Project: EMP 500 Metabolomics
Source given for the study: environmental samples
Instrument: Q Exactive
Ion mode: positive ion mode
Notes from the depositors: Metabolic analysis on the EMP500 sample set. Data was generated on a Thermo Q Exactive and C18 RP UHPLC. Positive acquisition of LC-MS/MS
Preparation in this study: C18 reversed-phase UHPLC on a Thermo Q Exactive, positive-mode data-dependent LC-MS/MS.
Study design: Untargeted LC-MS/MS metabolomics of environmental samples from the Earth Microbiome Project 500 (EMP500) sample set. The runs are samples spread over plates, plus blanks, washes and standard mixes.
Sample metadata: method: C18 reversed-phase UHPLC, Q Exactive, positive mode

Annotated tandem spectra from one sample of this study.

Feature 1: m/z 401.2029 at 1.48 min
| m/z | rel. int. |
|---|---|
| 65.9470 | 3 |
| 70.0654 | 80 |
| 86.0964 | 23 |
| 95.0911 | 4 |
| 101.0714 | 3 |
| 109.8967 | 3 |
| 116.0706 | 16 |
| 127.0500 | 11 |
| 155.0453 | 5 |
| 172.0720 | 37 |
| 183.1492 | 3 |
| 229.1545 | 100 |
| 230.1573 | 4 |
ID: C17H29N4O7+; most likely C17H28N4O7 as [M+H]+. No structure assigned. Confidence 0.96.
Ranked candidates for C17H28N4O7 [M+H]+: CCC(C)C(NC(=O)C1CCCN1C(=O)CNC(=O)C(N)CC(=O)O)C(=O)O (in silico): 9% | CC(C)CC(NC(=O)C1CCCN1C(=O)CNC(=O)C(N)CC(=O)O)C(=O)O (in silico): 4% | other: 87%
Peak formulas, by exact mass: 70.0654 = C4H8N+ | 86.0964 = C5H12N+ | 116.0706 = C5H10NO2+ | 127.0500 = C5H7N2O2+ | 155.0453 = C6H7N2O3+ | 172.0720 = C6H10N3O3+ | 229.1545 = C11H21N2O3+

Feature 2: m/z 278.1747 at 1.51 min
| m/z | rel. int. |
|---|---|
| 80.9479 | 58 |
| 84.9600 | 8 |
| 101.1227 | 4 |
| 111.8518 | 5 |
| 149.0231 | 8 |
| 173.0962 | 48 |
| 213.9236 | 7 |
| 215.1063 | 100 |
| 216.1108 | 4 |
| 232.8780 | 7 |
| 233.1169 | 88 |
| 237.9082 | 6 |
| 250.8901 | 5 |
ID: Ion formula C16H24NO3+; adduct and structure open. Confidence 0.96.
Peak formulas, by exact mass: 149.0231 = C8H5O3+ | 173.0962 = C12H13O+ | 215.1063 = C14H15O2+ | 233.1169 = C14H17O3+

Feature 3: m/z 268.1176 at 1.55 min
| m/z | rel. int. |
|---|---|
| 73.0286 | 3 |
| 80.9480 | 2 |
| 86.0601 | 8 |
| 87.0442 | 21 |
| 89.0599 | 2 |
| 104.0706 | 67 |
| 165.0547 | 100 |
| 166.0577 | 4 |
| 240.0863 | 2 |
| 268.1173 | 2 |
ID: Ion formula C13H18NO5+; adduct and structure open. Likely class: Carboxylic acids and derivatives. Confidence 1.00.
Peak formulas, by exact mass: 86.0601 = C4H8NO+ | 87.0442 = C4H7O2+ | 104.0706 = C4H10NO2+ | 165.0547 = C9H9O3+ | 268.1173 = C13H18NO5+ (precursor)
